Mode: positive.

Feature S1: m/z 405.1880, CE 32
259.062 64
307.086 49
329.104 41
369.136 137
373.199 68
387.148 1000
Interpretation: No annotation. Observed at 536 s.

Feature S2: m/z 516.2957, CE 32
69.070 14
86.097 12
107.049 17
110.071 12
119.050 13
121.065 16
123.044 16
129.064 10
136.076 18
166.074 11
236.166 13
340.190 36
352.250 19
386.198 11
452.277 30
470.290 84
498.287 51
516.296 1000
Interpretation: C29H42NO7+; most likely C29H41NO7 as [M+H]+. No structure assigned. Estimated probability 0.93. Observed at 535 s.
Peak assignments: 69.070 C5H9+; 86.097 C5H12N+; 107.049 C7H7O+; 119.050 C8H7O+; 121.065 C8H9O+; 123.044 C7H7O2+; 136.076 C8H10NO+; 340.190 C18H28O6+•; 386.198 C22H28NO5+; 452.277 C25H40O7+•; 470.290 C28H40NO5+ (CH2O2 lost); 516.296 precursor

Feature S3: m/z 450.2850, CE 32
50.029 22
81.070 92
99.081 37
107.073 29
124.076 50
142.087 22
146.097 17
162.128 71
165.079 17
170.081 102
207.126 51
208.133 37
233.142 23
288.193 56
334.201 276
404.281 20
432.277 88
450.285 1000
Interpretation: Tentative composition C25H40NO6+. Estimated probability 0.83. Observed at 525 s.
Peak assignments: 81.070 C6H9+; 99.081 C6H11O+; 107.073 C7H9N+•; 124.076 C7H10NO+; 142.087 C7H12NO2+; 146.097 C10H12N+; 162.128 C11H16N+; 170.081 C8H12NO3+; 207.126 C12H17NO2+•; 208.133 C12H18NO2+; 334.201 C19H28NO4+; 404.281 C24H38NO4+ (CH2O2 lost); 450.285 precursor

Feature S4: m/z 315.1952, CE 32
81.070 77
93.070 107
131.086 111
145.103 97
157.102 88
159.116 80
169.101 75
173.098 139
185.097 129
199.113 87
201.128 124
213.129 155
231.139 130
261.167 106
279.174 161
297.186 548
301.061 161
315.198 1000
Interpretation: Ion formula C20H27O3+; adduct and structure open. Estimated probability 1.00. Observed at 526 s.
Peak assignments: 81.070 C6H9+; 93.070 C7H9+; 131.086 C10H11+; 159.116 C12H15+; 169.101 C13H13+; 185.097 C13H13O+; 201.128 C14H17O+; 231.139 C15H19O2+ (C5H8O lost); 279.174 C20H23O+ (2 H2O lost); 297.186 C20H25O2+ (H2O lost); 315.198 precursor
Candidates for C20H28O4 [M+H-H2O]+, with the chance of each: PGB3 (LMFA03010141), CCC=CCC(O)C=CC1=C(CC=CCCCC(=O)O)C(=O)CC1, p=15%; none of these, p=85%

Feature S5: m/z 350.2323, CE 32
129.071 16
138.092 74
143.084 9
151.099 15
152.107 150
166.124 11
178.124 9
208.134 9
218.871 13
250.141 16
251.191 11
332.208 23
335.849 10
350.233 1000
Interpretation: Ion formula C20H32NO4+; adduct and structure open. Estimated probability 0.99. Observed at 527 s.
Peak assignments: 129.071 C10H9+; 138.092 C8H12NO+; 151.099 C9H13NO+•; 152.107 C9H14NO+; 178.124 C11H16NO+; 208.134 C12H18NO2+; 350.233 precursor

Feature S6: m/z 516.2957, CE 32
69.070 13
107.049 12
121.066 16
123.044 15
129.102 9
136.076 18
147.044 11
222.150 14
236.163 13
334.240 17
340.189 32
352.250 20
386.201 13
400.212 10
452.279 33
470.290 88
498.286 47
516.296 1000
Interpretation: C29H42NO7+; most likely C29H41NO7 as [M+H]+. No structure assigned. Estimated probability 0.93. Observed at 527 s.
Peak assignments: 69.070 C5H9+; 107.049 C7H7O+; 121.066 C8H9O+; 123.044 C7H7O2+; 136.076 C8H10NO+; 147.044 C9H7O2+; 222.150 C13H20NO2+; 340.189 C18H28O6+•; 400.212 C23H30NO5+; 452.279 C28H38NO4+ (CH2O2 + H2O lost); 470.290 C28H40NO5+ (CH2O2 lost); 498.286 C29H40NO6+ (H2O lost); 516.296 precursor

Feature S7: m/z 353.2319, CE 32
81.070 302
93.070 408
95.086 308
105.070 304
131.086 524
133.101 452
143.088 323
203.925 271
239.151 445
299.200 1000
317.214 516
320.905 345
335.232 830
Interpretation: Ion formula C20H33O5+; adduct and structure open. Estimated probability 0.98. Observed at 525 s.
Peak assignments: 81.070 C6H9+; 93.070 C7H9+; 95.086 C7H11+; 105.070 C8H9+; 131.086 C10H11+; 133.101 C10H13+; 299.200 C20H27O2+ (3 H2O lost)
Candidates for C20H32O5 [M+H]+, with the chance of each: PGI2, CCCCCC(O)C=CC1C(O)CC2OC(=CCCCC(=O)O)CC21, p=29%; Grayanotoxin II, C=C1C2CCC3C(O)C2(CC(O)C2(O)C1CC(O)C2(C)C)CC3(C)O, p=6%; none of these, p=65%

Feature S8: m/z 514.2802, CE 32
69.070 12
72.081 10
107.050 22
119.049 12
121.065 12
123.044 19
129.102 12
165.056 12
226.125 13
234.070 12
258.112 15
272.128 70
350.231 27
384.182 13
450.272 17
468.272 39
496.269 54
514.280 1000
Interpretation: Ion formula C29H40NO7+; adduct and structure open. Estimated probability 0.93. Observed at 527 s.
Peak assignments: 69.070 C5H9+; 72.081 C4H10N+; 107.050 C7H7O+; 119.049 C8H7O+; 121.065 C8H9O+; 123.044 C7H7O2+; 258.112 C15H16NO3+; 272.128 C16H18NO3+; 384.182 C22H26NO5+; 496.269 C29H38NO6+ (H2O lost); 514.280 precursor

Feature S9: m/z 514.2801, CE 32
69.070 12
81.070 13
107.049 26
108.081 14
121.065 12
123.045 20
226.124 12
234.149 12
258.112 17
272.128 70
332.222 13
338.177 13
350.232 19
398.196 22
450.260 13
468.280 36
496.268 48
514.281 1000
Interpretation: Ion formula C29H40NO7+; adduct and structure open. Estimated probability 0.93. Observed at 514 s.
Peak assignments: 69.070 C5H9+; 81.070 C6H9+; 107.049 C7H7O+; 108.081 C7H10N+; 121.065 C8H9O+; 123.045 C7H7O2+; 226.124 C15H16NO+; 234.149 C14H20NO2+; 258.112 C15H16NO3+; 272.128 C16H18NO3+; 332.222 C20H30NO3+; 350.232 C20H32NO4+; 398.196 C23H28NO5+; 514.281 precursor

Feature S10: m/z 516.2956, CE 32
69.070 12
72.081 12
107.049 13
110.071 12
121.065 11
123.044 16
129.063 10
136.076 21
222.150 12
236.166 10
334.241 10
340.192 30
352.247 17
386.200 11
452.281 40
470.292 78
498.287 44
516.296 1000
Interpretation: C29H42NO7+; most likely C29H41NO7 as [M+H]+. No structure assigned. Estimated probability 0.92. Observed at 532 s.
Peak assignments: 69.070 C5H9+; 72.081 C4H10N+; 107.049 C7H7O+; 121.065 C8H9O+; 123.044 C7H7O2+; 136.076 C8H10NO+; 222.150 C13H20NO2+; 236.166 C14H22NO2+; 340.192 C21H26NO3+; 452.281 C28H38NO4+ (CH2O2 + H2O lost); 470.292 C28H40NO5+ (CH2O2 lost); 516.296 precursor

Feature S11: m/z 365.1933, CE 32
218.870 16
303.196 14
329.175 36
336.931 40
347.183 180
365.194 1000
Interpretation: C18H30NaO6+; most likely C18H30O6 as [M+Na]+. No structure assigned. Estimated probability 0.96. Observed at 524 s.
Peak assignments: 347.183 C18H28NaO5+ (H2O lost); 365.194 precursor
Candidates for C18H30O6 [M+Na]+, with the chance of each: 2,3-Dinor-6-keto-prostaglandin F1 a, CCCCCC(O)C=CC1C(O)CC(O)C1CC(=O)CCC(=O)O, p=35%; 2,3-Dinor-TXB2 (LMFA03030003), CCCCCC(O)C=CC1OC(O)CC(O)C1CC=CCC(=O)O, p=14%; CCCCCC(C=CC1C(O)CC(=O)C1CCCCC(=O)O)OO, p=3%; none of these, p=48%

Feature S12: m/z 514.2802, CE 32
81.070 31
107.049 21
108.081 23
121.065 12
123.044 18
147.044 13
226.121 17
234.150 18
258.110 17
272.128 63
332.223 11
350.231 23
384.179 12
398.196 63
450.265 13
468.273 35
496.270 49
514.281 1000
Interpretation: Ion formula C29H40NO7+; adduct and structure open. Estimated probability 0.93. Observed at 519 s.
Peak assignments: 81.070 C6H9+; 107.049 C7H7O+; 108.081 C7H10N+; 121.065 C8H9O+; 123.044 C7H7O2+; 147.044 C9H7O2+; 234.150 C14H20NO2+; 258.110 C12H18O6+•; 272.128 C16H18NO3+; 332.223 C20H30NO3+; 398.196 C23H28NO5+; 450.265 C28H36NO4+ (CH2O2 + H2O lost); 468.273 C28H38NO5+ (CH2O2 lost); 496.270 C29H38NO6+ (H2O lost); 514.281 precursor

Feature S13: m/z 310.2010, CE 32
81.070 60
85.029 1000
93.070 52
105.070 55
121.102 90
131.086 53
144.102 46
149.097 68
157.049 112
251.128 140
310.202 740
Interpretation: Level 3: CAR 10:3 | C17H27NO4 | [M+H]+. Observed at 534 s.
Peak assignments: 81.070 C6H9+; 85.029 C4H5O2+; 93.070 C7H9+; 105.070 C8H9+; 121.102 C9H13+; 131.086 C10H11+; 144.102 C7H14NO2+; 149.097 C10H13O+; 157.049 C7H9O4+; 251.128 C14H19O4+ (C3H9N lost); 310.202 precursor

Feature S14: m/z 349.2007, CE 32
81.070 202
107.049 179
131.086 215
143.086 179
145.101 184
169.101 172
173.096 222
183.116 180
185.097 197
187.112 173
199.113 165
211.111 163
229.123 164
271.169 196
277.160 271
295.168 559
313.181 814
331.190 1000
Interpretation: Ion formula C20H29O5+; adduct and structure open. Estimated probability 1.00. Observed at 530 s.
Peak assignments: 81.070 C6H9+; 107.049 C7H7O+; 131.086 C10H11+; 143.086 C11H11+; 145.101 C11H13+; 169.101 C13H13+; 173.096 C12H13O+; 183.116 C14H15+; 185.097 C13H13O+; 187.112 C13H15O+; 229.123 C15H17O2+; 271.169 C18H23O2+ (C2H6O3 lost); 313.181 C20H25O3+ (2 H2O lost); 331.190 C20H27O4+ (H2O lost)

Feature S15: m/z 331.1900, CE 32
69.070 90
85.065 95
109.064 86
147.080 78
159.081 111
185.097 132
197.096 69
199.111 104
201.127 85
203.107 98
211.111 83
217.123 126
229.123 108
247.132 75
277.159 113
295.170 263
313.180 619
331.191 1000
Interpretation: Ion formula C20H27O4+; adduct and structure open. Estimated probability 0.99. Observed at 524 s.
Peak assignments: 69.070 C5H9+; 85.065 C5H9O+; 109.064 C7H9O+; 147.080 C10H11O+; 159.081 C11H11O+; 185.097 C13H13O+; 197.096 C14H13O+; 199.111 C14H15O+; 201.127 C14H17O+; 203.107 C13H15O2+; 211.111 C15H15O+; 217.123 C14H17O2+; 229.123 C15H17O2+; 247.132 C15H19O3+ (C5H8O lost); 277.159 C20H21O+ (3 H2O lost); 295.170 C20H23O2+ (2 H2O lost); 313.180 C20H25O3+ (H2O lost); 331.191 precursor

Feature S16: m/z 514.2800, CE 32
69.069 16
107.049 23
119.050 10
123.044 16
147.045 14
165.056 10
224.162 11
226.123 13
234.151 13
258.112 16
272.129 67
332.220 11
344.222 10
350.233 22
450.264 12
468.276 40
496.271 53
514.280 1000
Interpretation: Ion formula C29H40NO7+; adduct and structure open. Estimated probability 0.93. Observed at 532 s.
Peak assignments: 69.069 C5H9+; 107.049 C7H7O+; 119.050 C8H7O+; 123.044 C7H7O2+; 226.123 C15H16NO+; 258.112 C15H16NO3+; 272.129 C16H18NO3+; 344.222 C21H30NO3+; 350.233 C20H32NO4+; 450.264 C28H36NO4+ (CH2O2 + H2O lost); 468.276 C28H38NO5+ (CH2O2 lost); 496.271 C29H38NO6+ (H2O lost); 514.280 precursor

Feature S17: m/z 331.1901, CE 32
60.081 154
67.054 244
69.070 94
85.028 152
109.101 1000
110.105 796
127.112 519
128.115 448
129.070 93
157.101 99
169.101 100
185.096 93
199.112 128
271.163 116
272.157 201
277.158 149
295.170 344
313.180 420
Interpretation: Ion formula C20H27O4+; adduct and structure open. Estimated probability 0.98. Observed at 529 s.
Peak assignments: 67.054 C5H7+; 69.070 C5H9+; 85.028 C4H5O2+; 109.101 C8H13+; 127.112 C8H15O+; 129.070 C10H9+; 157.101 C12H13+; 169.101 C13H13+; 185.096 C13H13O+; 199.112 C14H15O+; 277.158 C20H21O+ (3 H2O lost); 295.170 C20H23O2+ (2 H2O lost); 313.180 C20H25O3+ (H2O lost)

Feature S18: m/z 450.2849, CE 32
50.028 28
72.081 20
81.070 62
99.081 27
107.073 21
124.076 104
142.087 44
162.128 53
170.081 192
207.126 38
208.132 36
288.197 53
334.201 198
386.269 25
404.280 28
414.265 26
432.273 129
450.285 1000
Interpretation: Ion formula C25H40NO6+; adduct and structure open. Estimated probability 0.98. Observed at 529 s.
Peak assignments: 72.081 C4H10N+; 81.070 C6H9+; 99.081 C6H11O+; 107.073 C7H9N+•; 124.076 C7H10NO+; 142.087 C7H12NO2+; 162.128 C11H16N+; 170.081 C8H12NO3+; 207.126 C12H17NO2+•; 288.197 C18H26NO2+; 334.201 C19H28NO4+; 386.269 C24H36NO3+ (CH2O2 + H2O lost); 404.280 C24H38NO4+ (CH2O2 lost); 414.265 C25H36NO4+ (2 H2O lost); 432.273 C25H38NO5+ (H2O lost); 450.285 precursor

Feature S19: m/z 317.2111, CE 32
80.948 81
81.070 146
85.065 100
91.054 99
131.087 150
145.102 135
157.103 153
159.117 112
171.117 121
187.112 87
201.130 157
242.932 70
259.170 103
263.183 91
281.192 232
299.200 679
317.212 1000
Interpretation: Ion formula C20H29O3+; adduct and structure open. Estimated probability 0.98. Observed at 535 s.
Peak assignments: 81.070 C6H9+; 85.065 C5H9O+; 91.054 C7H7+; 145.102 C11H13+; 159.117 C12H15+; 171.117 C13H15+; 187.112 C13H15O+; 259.170 C17H23O2+ (C3H6O lost); 299.200 C20H27O2+ (H2O lost); 317.212 precursor

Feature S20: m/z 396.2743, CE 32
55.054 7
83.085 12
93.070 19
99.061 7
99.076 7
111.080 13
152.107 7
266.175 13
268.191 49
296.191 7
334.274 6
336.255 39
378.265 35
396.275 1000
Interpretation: Ion formula C22H38NO5+; adduct and structure open. Estimated probability 0.98. Observed at 521 s.
Peak assignments: 55.054 C4H7+; 83.085 C6H11+; 93.070 C7H9+; 111.080 C7H11O+; 152.107 C9H14NO+; 266.175 C15H24NO3+; 268.191 C15H26NO3+; 334.274 C21H36NO2+ (CH2O3 lost); 336.255 C20H34NO3+ (C2H4O2 lost); 378.265 C22H36NO4+ (H2O lost); 396.275 precursor

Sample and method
Sample origin: Homo sapiens
Mass spectrometer: Thermo Q Exactive HF-X Orbitrap
Preparation in this study: Seminal plasma (50 µL) extracted with methanol containing tryptophan-d5, dried, reconstituted in water-methanol; reversed-phase UPLC HSS T3 C18, Q Exactive HF-X Orbitrap.
Study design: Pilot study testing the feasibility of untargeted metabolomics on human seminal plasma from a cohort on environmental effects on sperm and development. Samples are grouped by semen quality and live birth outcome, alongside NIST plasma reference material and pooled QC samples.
Sample: material: seminal plasma; birth outcome: Not-live birth; clinical group: normal semen quality; chromatography: Reversed phase; Acquity UPLC HSS T3 C18 (100 x 2.1mm, 1.8um)
Title: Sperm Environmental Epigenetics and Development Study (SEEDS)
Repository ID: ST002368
